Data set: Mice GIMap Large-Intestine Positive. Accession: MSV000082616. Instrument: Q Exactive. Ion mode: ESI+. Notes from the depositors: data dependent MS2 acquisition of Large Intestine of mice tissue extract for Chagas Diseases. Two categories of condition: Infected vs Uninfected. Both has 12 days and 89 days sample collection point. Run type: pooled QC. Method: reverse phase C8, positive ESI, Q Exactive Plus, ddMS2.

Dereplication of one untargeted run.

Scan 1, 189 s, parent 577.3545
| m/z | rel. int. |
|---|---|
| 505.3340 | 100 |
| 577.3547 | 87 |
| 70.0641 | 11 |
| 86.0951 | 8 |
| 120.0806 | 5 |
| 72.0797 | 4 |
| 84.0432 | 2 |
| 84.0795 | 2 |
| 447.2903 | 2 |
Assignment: Not annotated.

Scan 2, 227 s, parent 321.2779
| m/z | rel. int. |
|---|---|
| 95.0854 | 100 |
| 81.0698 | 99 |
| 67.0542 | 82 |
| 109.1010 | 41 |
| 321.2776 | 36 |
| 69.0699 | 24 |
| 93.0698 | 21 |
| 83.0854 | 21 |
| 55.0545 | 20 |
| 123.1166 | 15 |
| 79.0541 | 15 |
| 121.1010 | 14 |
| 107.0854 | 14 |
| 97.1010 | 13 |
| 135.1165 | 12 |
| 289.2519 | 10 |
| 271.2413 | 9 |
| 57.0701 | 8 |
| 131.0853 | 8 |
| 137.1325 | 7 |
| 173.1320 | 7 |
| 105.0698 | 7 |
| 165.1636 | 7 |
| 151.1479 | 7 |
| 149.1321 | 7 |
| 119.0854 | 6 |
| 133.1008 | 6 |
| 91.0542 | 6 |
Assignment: Ion formula C21H37O2+; adduct and structure open.
Peaks: 321.2776 precursor | 289.2519 C20H33O+ (loss of CH4O) | 271.2413 C20H31+ (loss of CH6O2) | 173.1320 C13H17+ | 165.1636 C12H21+ | 151.1479 C11H19+ | 149.1321 C11H17+ | 137.1325 C10H17+ | 135.1165 C10H15+ | 133.1008 C10H13+ | 131.0853 C10H11+ | 123.1166 C9H15+ | 121.1010 C9H13+ | 119.0854 C9H11+ | 109.1010 C8H13+ | 107.0854 C8H11+ | 105.0698 C8H9+ | 97.1010 C7H13+ | 95.0854 C7H11+ | 93.0698 C7H9+ | 91.0542 C7H7+ | 83.0854 C6H11+ | 81.0698 C6H9+ | 79.0541 C6H7+ | 69.0699 C5H9+ | 67.0542 C5H7+ | 57.0701 C4H9+ | 55.0545 C4H7+

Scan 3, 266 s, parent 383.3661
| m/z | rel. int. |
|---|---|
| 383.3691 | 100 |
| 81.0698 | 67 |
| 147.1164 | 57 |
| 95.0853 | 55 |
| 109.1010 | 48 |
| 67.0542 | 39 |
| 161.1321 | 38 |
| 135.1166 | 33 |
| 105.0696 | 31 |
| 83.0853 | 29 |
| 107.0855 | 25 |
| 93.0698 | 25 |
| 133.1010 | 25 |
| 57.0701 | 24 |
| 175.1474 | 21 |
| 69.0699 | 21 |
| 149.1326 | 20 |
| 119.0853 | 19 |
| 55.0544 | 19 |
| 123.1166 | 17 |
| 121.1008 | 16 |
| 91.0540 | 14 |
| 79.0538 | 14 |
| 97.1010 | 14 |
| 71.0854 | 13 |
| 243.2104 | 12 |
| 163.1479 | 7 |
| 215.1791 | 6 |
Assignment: Unknown.

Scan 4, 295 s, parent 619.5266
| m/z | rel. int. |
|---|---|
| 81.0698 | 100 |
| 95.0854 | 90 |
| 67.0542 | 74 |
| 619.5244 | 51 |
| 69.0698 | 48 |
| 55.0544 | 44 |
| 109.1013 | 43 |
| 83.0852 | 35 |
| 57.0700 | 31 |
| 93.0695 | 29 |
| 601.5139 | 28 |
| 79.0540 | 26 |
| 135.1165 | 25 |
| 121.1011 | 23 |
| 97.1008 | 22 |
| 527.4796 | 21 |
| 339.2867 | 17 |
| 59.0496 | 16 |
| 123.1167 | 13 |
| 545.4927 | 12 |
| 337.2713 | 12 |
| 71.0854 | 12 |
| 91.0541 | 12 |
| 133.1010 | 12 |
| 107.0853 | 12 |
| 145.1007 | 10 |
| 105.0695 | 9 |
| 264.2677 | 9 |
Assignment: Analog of DG 36:2; mass difference -2.0157, -H2. (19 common, 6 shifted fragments) Formula C39H70O5, [M+H]+. The scaffold is a hypothesis.
Peaks: 619.5244 precursor | 145.1007 C11H13+ | 135.1165 C10H15+ | 133.1010 C10H13+ | 123.1167 C9H15+ | 121.1011 C9H13+ | 109.1013 C8H13+ | 107.0853 C8H11+ | 105.0695 C8H9+ | 97.1008 C7H13+ | 95.0854 C7H11+ | 93.0695 C7H9+ | 91.0541 C7H7+ | 83.0852 C6H11+ | 81.0698 C6H9+ | 79.0540 C6H7+ | 71.0854 C5H11+ | 69.0698 C5H9+ | 67.0542 C5H7+ | 57.0700 C4H9+ | 55.0544 C4H7+

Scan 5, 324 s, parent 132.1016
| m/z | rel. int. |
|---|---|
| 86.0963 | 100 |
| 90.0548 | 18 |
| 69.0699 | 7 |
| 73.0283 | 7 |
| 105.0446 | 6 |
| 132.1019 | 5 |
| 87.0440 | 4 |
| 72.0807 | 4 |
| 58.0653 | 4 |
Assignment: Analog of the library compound (CCCCNNC(C)=O); mass difference +0.9840, +O -HN. (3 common, 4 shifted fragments) Formula C6H13NO2, [M+H]+. Probably NH replaced by O (such as amide to acid); the site is not known. The link is tentative.
Peaks: 132.1019 precursor | 90.0548 C3H8NO2+ (loss of C3H6) | 87.0440 C4H7O2+ (loss of C2H7N) | 86.0963 C5H12N+ (loss of CH2O2) | 73.0283 C3H5O2+ (loss of C3H9N) | 72.0807 C4H10N+ (loss of C2H4O2) | 58.0653 C3H8N+ (loss of C3H6O2)

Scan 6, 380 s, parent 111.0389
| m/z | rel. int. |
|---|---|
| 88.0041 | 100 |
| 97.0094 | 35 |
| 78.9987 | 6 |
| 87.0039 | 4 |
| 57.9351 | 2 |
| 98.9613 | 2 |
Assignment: No confident match or formula.

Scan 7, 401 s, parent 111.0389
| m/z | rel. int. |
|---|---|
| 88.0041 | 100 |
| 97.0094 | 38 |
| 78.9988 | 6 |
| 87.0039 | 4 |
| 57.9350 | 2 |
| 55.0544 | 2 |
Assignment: No confident match or formula.

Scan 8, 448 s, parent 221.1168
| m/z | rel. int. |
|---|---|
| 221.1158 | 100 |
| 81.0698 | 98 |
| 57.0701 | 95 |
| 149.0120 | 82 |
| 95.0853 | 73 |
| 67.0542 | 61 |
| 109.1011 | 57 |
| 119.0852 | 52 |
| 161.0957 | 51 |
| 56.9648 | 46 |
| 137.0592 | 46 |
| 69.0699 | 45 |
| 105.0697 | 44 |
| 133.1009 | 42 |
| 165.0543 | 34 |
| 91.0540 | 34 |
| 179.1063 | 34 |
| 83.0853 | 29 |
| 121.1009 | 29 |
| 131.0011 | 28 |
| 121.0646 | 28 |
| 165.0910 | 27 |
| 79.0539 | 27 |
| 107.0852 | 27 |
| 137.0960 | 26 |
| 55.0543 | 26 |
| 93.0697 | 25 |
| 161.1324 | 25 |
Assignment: Ion formula C13H17O3+; adduct and structure open.
Peaks: 221.1158 precursor | 179.1063 C11H15O2+ (loss of C2H2O) | 165.0910 C10H13O2+ (loss of C3H4O) | 165.0543 C9H9O3+ (loss of C4H8) | 161.0957 C11H13O+ (loss of C2H4O2) | 137.0960 C9H13O+ (loss of C4H4O2) | 137.0592 C8H9O2+ (loss of C5H8O) | 133.1009 C10H13+ (loss of C3H4O3) | 121.1009 C9H13+ | 121.0646 C8H9O+ | 119.0852 C9H11+ | 109.1011 C8H13+ | 107.0852 C8H11+ | 105.0697 C8H9+ | 95.0853 C7H11+ | 93.0697 C7H9+ | 91.0540 C7H7+ | 83.0853 C6H11+ | 81.0698 C6H9+ | 79.0539 C6H7+ | 69.0699 C5H9+ | 67.0542 C5H7+ | 57.0701 C4H9+ | 55.0543 C4H7+
